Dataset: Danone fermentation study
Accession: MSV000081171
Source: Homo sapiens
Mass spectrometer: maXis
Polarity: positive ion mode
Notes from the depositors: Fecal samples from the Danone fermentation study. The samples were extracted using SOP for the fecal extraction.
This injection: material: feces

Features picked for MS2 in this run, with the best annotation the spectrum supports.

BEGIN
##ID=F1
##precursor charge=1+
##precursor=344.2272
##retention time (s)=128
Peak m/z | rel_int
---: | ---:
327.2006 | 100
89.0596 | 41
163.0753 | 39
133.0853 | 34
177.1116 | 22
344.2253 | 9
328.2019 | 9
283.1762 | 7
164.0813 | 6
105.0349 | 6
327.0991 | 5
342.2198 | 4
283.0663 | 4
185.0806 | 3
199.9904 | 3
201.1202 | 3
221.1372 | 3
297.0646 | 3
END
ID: heptaethylene glycol, OCCOCCOCCOCCOCCOCCOCCO; C14H30O8, [M+NH4]+. No standard was run.
Possible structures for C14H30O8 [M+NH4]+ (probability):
- heptaethylene glycol, OCCOCCOCCOCCOCCOCCOCCO, p=0.91
- not listed, p=0.09
Peak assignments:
- 344.2253 C14H34NO8+ (precursor)
- 327.2006 C14H31O8+
- 283.1762 C12H27O7+
- 177.1116 C8H17O4+
- 163.0753 C10H11O2+
- 133.0853 C6H13O3+
- 89.0596 C4H9O2+

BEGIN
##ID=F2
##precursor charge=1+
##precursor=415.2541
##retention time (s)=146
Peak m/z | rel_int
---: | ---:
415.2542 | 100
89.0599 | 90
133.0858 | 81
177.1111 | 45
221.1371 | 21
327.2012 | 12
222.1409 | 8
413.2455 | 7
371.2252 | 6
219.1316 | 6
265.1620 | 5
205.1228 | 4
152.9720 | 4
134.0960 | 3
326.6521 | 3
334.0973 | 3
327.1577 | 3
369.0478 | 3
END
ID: Formula C18H38O10, ion [M+H]+. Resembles Nonaethylene glycol (OCCOCCOCCOCCOCCOCCOCCOCCOCCO) but not peak for peak; possibly an isomer.
Peak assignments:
- 415.2542 C18H39O10+ (precursor)
- 371.2252 C16H35O9+
- 327.2012 C14H31O8+
- 221.1371 C10H21O5+
- 177.1111 C8H17O4+
- 133.0858 C6H13O3+
- 89.0599 C4H9O2+

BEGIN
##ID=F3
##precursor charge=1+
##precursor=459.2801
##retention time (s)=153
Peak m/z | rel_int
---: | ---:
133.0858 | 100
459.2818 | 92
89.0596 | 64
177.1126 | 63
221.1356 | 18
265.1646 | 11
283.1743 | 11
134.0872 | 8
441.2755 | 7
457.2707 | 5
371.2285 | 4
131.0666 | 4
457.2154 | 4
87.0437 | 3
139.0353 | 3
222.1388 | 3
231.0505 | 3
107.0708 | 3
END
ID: Level 3: C20H42O11 | [M+H]+ | decaethylene glycol or isomer | OCCOCCOCCOCCOCCOCCOCCOCCOCCOCCO.
Peak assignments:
- 459.2818 C20H43O11+ (precursor)
- 371.2285 C16H35O9+
- 283.1743 C12H27O7+
- 265.1646 C12H25O6+
- 177.1126 C8H17O4+
- 133.0858 C6H13O3+
- 107.0708 C4H11O3+
- 89.0596 C4H9O2+
- 87.0437 C4H7O2+

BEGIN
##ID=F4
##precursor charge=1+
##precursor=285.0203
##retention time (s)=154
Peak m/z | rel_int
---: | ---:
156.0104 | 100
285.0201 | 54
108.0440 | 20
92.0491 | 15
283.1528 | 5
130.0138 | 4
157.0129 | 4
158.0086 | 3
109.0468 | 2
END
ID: Neutral formula C10H9ClN4O2S ([M+H]+); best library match Sulfachloropyridazine, SMILES c1cc(NS(=O)(=O)c2ccc(N)cc2)nnc1Cl. The isomer Sulfaclozine (Nc1ccc(S(=O)(=O)Nc2cncc(Cl)n2)cc1) fits about as well.
Peak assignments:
- 285.0201 C10H10ClN4O2S+ (precursor)
- 156.0104 C6H6NO2S+
- 108.0440 C6H6NO+
- 92.0491 C6H6N+

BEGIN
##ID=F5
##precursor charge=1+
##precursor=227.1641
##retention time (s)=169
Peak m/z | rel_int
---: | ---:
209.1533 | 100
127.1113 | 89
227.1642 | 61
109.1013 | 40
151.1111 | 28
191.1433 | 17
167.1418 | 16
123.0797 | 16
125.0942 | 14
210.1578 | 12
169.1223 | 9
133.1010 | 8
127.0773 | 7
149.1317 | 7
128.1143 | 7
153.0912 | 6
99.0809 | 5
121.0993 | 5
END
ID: Ion formula C13H23O3+; adduct and structure open.
Peak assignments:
- 227.1642 C13H23O3+ (precursor)
- 209.1533 C13H21O2+
- 191.1433 C13H19O+
- 169.1223 C10H17O2+
- 153.0912 C9H13O2+
- 151.1111 C10H15O+
- 149.1317 C11H17+
- 133.1010 C10H13+
- 127.1113 C8H15O+
- 123.0797 C8H11O+
- 109.1013 C8H13+
- 99.0809 C6H11O+

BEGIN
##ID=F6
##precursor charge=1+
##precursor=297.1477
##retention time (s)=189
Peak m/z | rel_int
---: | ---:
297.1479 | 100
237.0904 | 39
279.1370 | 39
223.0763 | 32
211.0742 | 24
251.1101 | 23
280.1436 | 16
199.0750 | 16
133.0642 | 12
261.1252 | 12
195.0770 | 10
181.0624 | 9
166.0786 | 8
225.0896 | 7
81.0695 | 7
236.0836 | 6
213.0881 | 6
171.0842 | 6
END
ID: Ion formula C19H21O3+; adduct and structure open.
Peak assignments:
- 297.1479 C19H21O3+ (precursor)
- 279.1370 C19H19O2+
- 237.0904 C16H13O2+
- 236.0836 C16H12O2+•
- 225.0896 C15H13O2+
- 223.0763 C15H11O2+
- 211.0742 C14H11O2+
- 199.0750 C13H11O2+
- 133.0642 C9H9O+
- 81.0695 C6H9+

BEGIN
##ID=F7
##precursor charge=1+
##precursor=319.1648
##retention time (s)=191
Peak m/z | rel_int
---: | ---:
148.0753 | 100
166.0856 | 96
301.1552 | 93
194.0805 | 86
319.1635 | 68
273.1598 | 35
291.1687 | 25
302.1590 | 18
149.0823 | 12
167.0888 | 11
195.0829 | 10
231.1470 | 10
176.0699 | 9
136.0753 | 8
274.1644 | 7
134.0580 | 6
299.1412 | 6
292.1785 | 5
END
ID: Likely formula C17H22N2O4 ([M+H]+, ion C17H23N2O4+).
Peak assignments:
- 319.1635 C17H23N2O4+ (precursor)
- 301.1552 C17H21N2O3+
- 291.1687 C16H23N2O3+
- 273.1598 C16H21N2O2+
- 194.0805 C10H12NO3+
- 176.0699 C10H10NO2+
- 166.0856 C9H12NO2+
- 148.0753 C9H10NO+
- 136.0753 C8H10NO+

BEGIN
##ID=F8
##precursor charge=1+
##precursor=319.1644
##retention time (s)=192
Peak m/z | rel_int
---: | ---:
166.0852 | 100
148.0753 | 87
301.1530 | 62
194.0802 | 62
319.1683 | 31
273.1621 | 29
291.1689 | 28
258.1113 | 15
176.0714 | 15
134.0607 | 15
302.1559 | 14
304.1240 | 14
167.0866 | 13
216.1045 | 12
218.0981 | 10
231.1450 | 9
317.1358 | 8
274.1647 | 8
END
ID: Likely formula C17H22N2O4 ([M+H]+, ion C17H23N2O4+).
Peak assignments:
- 319.1683 C17H23N2O4+ (precursor)
- 301.1530 C17H21N2O3+
- 291.1689 C16H23N2O3+
- 258.1113 C15H16NO3+
- 194.0802 C10H12NO3+
- 166.0852 C9H12NO2+
- 148.0753 C9H10NO+
- 134.0607 C8H8NO+

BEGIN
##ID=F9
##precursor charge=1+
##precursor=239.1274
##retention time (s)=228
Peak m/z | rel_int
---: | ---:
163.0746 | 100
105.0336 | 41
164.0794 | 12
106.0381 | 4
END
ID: Likely formula C13H18O4 ([M+H]+, ion C13H19O4+).
Possible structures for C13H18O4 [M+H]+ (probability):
- 1-(2-hydroxypropoxy)propan-2-yl benzoate, CC(O)COCC(C)OC(=O)c1ccccc1, p=0.30
- 3-(3-hydroxypropoxy)propyl benzoate, O=C(OCCCOCCCO)c1ccccc1, p=0.12
- 2-(2-hydroxypropoxy)propyl benzoate, CC(O)COC(C)COC(=O)c1ccccc1, p=0.06
- 1-(1-hydroxypropan-2-yloxy)propan-2-yl benzoate, CC(CO)OCC(C)OC(=O)c1ccccc1, p=0.06
- 2-(1-hydroxypropan-2-yloxy)propyl benzoate, CC(CO)OC(C)COC(=O)c1ccccc1, p=0.03
- not listed, p=0.43
Peak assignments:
- 163.0746 C10H11O2+
- 105.0336 C7H5O+

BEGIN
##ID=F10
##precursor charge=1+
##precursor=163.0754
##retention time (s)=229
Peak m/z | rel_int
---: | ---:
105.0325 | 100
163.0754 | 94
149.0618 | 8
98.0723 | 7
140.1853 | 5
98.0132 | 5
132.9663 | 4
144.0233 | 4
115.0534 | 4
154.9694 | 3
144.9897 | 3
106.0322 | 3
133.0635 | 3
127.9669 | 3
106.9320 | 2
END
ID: Ion formula C10H11O2+; adduct and structure open. May be an in-source fragment.
Peak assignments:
- 163.0754 C10H11O2+ (precursor)
- 105.0325 C7H5O+

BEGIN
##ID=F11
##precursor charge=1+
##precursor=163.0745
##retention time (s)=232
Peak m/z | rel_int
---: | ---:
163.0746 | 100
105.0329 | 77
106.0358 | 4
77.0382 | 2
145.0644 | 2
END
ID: Ion formula C10H11O2+; adduct and structure open. May be an in-source fragment.
Peak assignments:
- 163.0746 C10H11O2+ (precursor)
- 105.0329 C7H5O+

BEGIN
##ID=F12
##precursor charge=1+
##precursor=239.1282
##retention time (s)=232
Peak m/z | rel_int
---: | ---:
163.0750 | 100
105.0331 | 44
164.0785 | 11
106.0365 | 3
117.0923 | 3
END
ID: Likely formula C13H18O4 ([M+H]+, ion C13H19O4+).
Possible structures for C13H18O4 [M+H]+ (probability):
- 1-(2-hydroxypropoxy)propan-2-yl benzoate, CC(O)COCC(C)OC(=O)c1ccccc1, p=0.30
- 3-(3-hydroxypropoxy)propyl benzoate, O=C(OCCCOCCCO)c1ccccc1, p=0.12
- 2-(2-hydroxypropoxy)propyl benzoate, CC(O)COC(C)COC(=O)c1ccccc1, p=0.06
- 1-(1-hydroxypropan-2-yloxy)propan-2-yl benzoate, CC(CO)OCC(C)OC(=O)c1ccccc1, p=0.06
- 2-(1-hydroxypropan-2-yloxy)propyl benzoate, CC(CO)OC(C)COC(=O)c1ccccc1, p=0.03
- not listed, p=0.43
Peak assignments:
- 163.0750 C10H11O2+
- 105.0331 C7H5O+

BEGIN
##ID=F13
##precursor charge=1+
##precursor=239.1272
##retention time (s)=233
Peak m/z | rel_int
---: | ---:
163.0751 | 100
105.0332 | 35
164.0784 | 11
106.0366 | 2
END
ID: Likely formula C13H18O4 ([M+H]+, ion C13H19O4+).
Possible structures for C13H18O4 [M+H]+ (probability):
- 1-(2-hydroxypropoxy)propan-2-yl benzoate, CC(O)COCC(C)OC(=O)c1ccccc1, p=0.30
- 3-(3-hydroxypropoxy)propyl benzoate, O=C(OCCCOCCCO)c1ccccc1, p=0.12
- 2-(2-hydroxypropoxy)propyl benzoate, CC(O)COC(C)COC(=O)c1ccccc1, p=0.06
- 1-(1-hydroxypropan-2-yloxy)propan-2-yl benzoate, CC(CO)OCC(C)OC(=O)c1ccccc1, p=0.06
- 2-(1-hydroxypropan-2-yloxy)propyl benzoate, CC(CO)OC(C)COC(=O)c1ccccc1, p=0.03
- not listed, p=0.43
Peak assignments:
- 163.0751 C10H11O2+
- 105.0332 C7H5O+

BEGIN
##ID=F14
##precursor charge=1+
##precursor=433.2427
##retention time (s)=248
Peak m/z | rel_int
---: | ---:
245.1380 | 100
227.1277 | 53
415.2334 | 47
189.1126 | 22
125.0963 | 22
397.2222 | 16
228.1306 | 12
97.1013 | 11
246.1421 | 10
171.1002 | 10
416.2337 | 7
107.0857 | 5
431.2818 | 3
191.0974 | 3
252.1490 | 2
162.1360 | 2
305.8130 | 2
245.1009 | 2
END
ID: Tentative composition C21H37O9+.
Peak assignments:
- 415.2334 C21H35O8+
- 397.2222 C21H33O7+
- 245.1380 C12H21O5+
- 227.1277 C12H19O4+
- 189.1126 C9H17O4+
- 125.0963 C8H13O+
- 107.0857 C8H11+
- 97.1013 C7H13+

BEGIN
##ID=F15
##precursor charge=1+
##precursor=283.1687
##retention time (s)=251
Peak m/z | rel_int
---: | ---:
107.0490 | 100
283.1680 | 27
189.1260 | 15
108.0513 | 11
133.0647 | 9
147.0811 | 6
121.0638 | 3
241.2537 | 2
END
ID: Ion formula C19H23O2+; adduct and structure open.
Possible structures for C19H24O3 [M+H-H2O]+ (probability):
- Centrolobol, Oc1ccc(CCCCC(O)CCc2ccc(O)cc2)cc1, p=0.10
- not listed, p=0.90
Peak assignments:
- 283.1680 C19H23O2+ (precursor)
- 189.1260 C13H17O+
- 147.0811 C10H11O+
- 133.0647 C9H9O+
- 107.0490 C7H7O+

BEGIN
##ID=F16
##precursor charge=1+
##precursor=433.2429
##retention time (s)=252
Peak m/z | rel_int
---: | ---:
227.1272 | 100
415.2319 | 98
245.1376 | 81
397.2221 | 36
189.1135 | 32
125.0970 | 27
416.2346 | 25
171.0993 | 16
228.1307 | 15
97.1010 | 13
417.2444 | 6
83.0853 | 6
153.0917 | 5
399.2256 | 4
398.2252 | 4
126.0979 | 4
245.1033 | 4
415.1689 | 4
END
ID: Tentative composition C21H37O9+.
Peak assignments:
- 415.2319 C21H35O8+
- 397.2221 C21H33O7+
- 245.1376 C12H21O5+
- 227.1272 C12H19O4+
- 153.0917 C9H13O2+
- 97.1010 C7H13+
- 83.0853 C6H11+

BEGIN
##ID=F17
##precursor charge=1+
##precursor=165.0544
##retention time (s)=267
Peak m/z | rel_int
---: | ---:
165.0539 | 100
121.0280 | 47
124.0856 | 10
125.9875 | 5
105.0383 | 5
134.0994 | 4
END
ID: Ion formula C9H9O3+; adduct and structure open.
Peak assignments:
- 165.0539 C9H9O3+ (precursor)
- 121.0280 C7H5O2+

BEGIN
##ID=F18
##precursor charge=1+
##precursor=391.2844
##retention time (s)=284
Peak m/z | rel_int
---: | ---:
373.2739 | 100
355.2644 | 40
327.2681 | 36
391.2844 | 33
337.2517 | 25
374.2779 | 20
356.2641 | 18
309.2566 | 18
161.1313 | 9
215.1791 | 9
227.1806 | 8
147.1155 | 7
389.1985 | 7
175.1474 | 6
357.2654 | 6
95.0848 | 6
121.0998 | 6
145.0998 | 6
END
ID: C24H38O4, [M+H]+: 12-Ketolithocholic acid or an isomer (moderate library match). CC(CCC(=O)O)C1CCC2C3CCC4CC(O)CCC4(C)C3CC(=O)C12C The spectrum does not separate it from 3a,7k-chenodeoxy-cholic-acid (CC(CCC(=O)O)C1CCC2C3C(=O)CC4CC(O)CCC4(C)C3CCC12C).
Peak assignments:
- 391.2844 C24H39O4+ (precursor)
- 373.2739 C24H37O3+
- 355.2644 C24H35O2+
- 337.2517 C24H33O+
- 327.2681 C23H35O+
- 309.2566 C23H33+
- 215.1791 C16H23+
- 161.1313 C12H17+

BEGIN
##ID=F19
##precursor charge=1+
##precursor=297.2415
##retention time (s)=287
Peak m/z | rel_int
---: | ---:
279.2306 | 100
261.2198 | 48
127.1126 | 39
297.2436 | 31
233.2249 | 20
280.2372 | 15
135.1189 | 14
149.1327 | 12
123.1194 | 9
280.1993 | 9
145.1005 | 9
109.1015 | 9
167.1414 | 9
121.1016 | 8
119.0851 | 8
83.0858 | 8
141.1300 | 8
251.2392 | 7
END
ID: Ion formula C18H33O3+; adduct and structure open.
Peak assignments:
- 297.2436 C18H33O3+ (precursor)
- 279.2306 C18H31O2+
- 261.2198 C18H29O+
- 233.2249 C17H29+
- 149.1327 C11H17+
- 145.1005 C11H13+
- 121.1016 C9H13+
- 119.0851 C9H11+
- 109.1015 C8H13+
- 83.0858 C6H11+

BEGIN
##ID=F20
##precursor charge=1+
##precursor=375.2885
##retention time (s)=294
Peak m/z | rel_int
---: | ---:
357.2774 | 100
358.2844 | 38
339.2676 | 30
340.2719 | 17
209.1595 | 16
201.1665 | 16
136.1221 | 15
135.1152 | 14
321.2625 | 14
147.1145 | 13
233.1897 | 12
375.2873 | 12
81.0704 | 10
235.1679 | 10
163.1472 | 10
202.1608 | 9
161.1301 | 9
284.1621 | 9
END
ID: Ion formula C24H39O3+; adduct and structure open. Class: Steroids and steroid derivatives.
Peak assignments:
- 375.2873 C24H39O3+ (precursor)
- 358.2844 C24H38O2+•
- 357.2774 C24H37O2+
- 339.2676 C24H35O+
- 235.1679 C15H23O2+
- 233.1897 C16H25O+
- 163.1472 C12H19+
- 81.0704 C6H9+

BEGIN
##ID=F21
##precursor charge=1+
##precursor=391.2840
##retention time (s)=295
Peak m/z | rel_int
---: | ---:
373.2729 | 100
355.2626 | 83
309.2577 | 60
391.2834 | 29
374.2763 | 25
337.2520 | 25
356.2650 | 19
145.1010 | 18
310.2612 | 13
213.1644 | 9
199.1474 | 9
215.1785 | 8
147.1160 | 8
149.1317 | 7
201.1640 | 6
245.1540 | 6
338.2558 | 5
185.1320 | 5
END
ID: C24H38O4, [M+H]+: 12-Ketolithocholic acid or an isomer (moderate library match). C1CC2C(CC(=O)C3(C)C(C(C)CCC(=O)O)CCC23)C2(C)CCC(O)CC12.
Peak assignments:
- 391.2834 C24H39O4+ (precursor)
- 373.2729 C24H37O3+
- 355.2626 C24H35O2+
- 337.2520 C24H33O+
- 309.2577 C23H33+
- 245.1540 C16H21O2+
- 215.1785 C16H23+
- 213.1644 C16H21+
- 201.1640 C15H21+
- 199.1474 C15H19+
- 149.1317 C11H17+
- 145.1010 C11H13+

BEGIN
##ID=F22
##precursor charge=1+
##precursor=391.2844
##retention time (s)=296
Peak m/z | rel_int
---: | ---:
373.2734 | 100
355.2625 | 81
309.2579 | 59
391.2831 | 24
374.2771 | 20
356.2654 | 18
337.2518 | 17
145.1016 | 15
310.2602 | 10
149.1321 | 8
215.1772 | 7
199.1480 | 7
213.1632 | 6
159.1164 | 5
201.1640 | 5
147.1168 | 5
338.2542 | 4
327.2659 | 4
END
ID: [M+H]+, C24H38O4, C12(C)CCC(O)CC1CCC1C2CC(=O)C2(C)C(C(C)CCC(=O)O)CCC12, 12-Ketolithocholic acid [level 2] Regioisomers cannot be ruled out by MS2.
Peak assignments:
- 391.2831 C24H39O4+ (precursor)
- 373.2734 C24H37O3+
- 355.2625 C24H35O2+
- 337.2518 C24H33O+
- 327.2659 C23H35O+
- 309.2579 C23H33+
- 213.1632 C16H21+
- 201.1640 C15H21+
- 199.1480 C15H19+
- 149.1321 C11H17+
- 145.1016 C11H13+

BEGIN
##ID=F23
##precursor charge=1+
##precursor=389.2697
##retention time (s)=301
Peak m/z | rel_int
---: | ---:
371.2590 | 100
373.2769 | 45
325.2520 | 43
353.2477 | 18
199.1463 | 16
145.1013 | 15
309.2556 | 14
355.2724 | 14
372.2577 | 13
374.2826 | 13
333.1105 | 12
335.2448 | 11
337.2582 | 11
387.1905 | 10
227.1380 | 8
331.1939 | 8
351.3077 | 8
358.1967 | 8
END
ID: Ion formula C24H37O4+; adduct and structure open.
Possible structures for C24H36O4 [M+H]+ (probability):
- 3,12-Diketocholanic acid, CC(CCC(=O)O)C1CCC2C3CCC4CC(=O)CCC4(C)C3CC(=O)C12C, p=0.21
- 3alpha-Hydroxy-12-oxo-5beta-chol-8-en-24-oic Acid, CC(CCC(=O)O)C1CCC2C3=C(CC(=O)C21C)C1(C)CCC(O)CC1CC3, p=0.05
- 7,12-Dioxo-5beta-cholan-24-oic acid, CC(CCC(=O)O)C1CCC2C3C(=O)CC4CCCCC4(C)C3CC(=O)C12C, p=0.04
- not listed, p=0.70
Peak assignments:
- 371.2590 C24H35O3+
- 353.2477 C24H33O2+
- 325.2520 C23H33O+
- 309.2556 C23H33+
- 145.1013 C11H13+

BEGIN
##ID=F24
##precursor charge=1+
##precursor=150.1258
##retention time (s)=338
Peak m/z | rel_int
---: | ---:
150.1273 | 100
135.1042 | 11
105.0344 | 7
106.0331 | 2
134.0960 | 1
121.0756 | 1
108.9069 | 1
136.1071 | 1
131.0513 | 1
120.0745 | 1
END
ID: Ion formula C10H16N+; adduct and structure open.
Peak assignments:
- 150.1273 C10H16N+ (precursor)
- 135.1042 C9H13N+•
- 134.0960 C9H12N+

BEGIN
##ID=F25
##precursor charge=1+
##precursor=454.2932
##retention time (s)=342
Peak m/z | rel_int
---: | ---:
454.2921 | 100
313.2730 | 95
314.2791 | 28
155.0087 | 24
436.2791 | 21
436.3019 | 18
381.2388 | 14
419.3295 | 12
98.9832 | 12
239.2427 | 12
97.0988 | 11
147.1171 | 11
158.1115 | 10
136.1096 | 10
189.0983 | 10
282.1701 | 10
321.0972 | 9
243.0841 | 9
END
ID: lysophosphatidylethanolamine; LPE 16:0; C21H44NO7P; [M+H]+. Branching and the place of the chain on the backbone are not determined.
Peak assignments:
- 454.2921 C21H45NO7P+ (precursor)
- 436.2791 C21H43NO6P+
- 381.2388 C18H38O6P+
- 313.2730 C19H37O3+
- 147.1171 C11H15+
- 98.9832 H4O4P+

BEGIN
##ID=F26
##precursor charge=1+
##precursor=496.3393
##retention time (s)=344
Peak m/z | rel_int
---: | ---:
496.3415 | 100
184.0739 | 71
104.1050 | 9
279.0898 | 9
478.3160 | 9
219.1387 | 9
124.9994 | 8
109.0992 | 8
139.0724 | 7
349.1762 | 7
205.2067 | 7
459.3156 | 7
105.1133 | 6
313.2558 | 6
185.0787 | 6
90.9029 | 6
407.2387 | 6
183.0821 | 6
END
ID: Ion formula C24H51NO7P+; adduct and structure open. Class: Glycerophospholipids.
Peak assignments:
- 496.3415 C24H51NO7P+ (precursor)
- 219.1387 C14H19O2+
- 184.0739 C5H15NO4P+
- 124.9994 C2H6O4P+

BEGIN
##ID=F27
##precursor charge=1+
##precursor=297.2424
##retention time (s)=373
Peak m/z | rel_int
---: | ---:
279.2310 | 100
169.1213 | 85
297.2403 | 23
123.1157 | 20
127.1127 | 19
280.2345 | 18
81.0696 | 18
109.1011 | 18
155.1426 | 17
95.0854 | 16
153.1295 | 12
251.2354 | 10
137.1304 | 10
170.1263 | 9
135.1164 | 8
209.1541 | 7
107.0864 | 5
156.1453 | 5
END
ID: Ion formula C18H33O3+; adduct and structure open.
Peak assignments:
- 297.2403 C18H33O3+ (precursor)
- 279.2310 C18H31O2+
- 251.2354 C17H31O+
- 209.1541 C13H21O2+
- 169.1213 C10H17O2+
- 155.1426 C10H19O+
- 135.1164 C10H15+
- 123.1157 C9H15+
- 109.1011 C8H13+
- 95.0854 C7H11+
- 81.0696 C6H9+

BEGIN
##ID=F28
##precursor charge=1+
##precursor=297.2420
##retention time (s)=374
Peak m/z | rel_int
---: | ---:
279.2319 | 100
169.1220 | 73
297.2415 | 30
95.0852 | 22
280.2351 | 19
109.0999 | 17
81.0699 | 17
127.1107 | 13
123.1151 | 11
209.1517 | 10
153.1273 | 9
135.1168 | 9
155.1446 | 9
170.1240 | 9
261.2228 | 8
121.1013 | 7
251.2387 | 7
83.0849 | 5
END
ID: Ion formula C18H33O3+; adduct and structure open.
Peak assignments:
- 297.2415 C18H33O3+ (precursor)
- 279.2319 C18H31O2+
- 169.1220 C10H17O2+
- 153.1273 C10H17O+
- 135.1168 C10H15+
- 127.1107 C8H15O+
- 121.1013 C9H13+
- 95.0852 C7H11+
- 83.0849 C6H11+
- 81.0699 C6H9+

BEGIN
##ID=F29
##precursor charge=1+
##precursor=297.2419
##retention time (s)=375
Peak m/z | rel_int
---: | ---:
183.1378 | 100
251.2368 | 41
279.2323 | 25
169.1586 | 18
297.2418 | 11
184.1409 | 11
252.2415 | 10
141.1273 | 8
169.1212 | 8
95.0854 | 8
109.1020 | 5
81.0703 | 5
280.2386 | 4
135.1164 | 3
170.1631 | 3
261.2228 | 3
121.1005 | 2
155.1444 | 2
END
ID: Ion formula C18H33O3+; adduct and structure open.
Peak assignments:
- 297.2418 C18H33O3+ (precursor)
- 279.2323 C18H31O2+
- 251.2368 C17H31O+
- 183.1378 C11H19O2+
- 169.1586 C11H21O+
- 169.1212 C10H17O2+
- 141.1273 C9H17O+
- 95.0854 C7H11+
- 81.0703 C6H9+
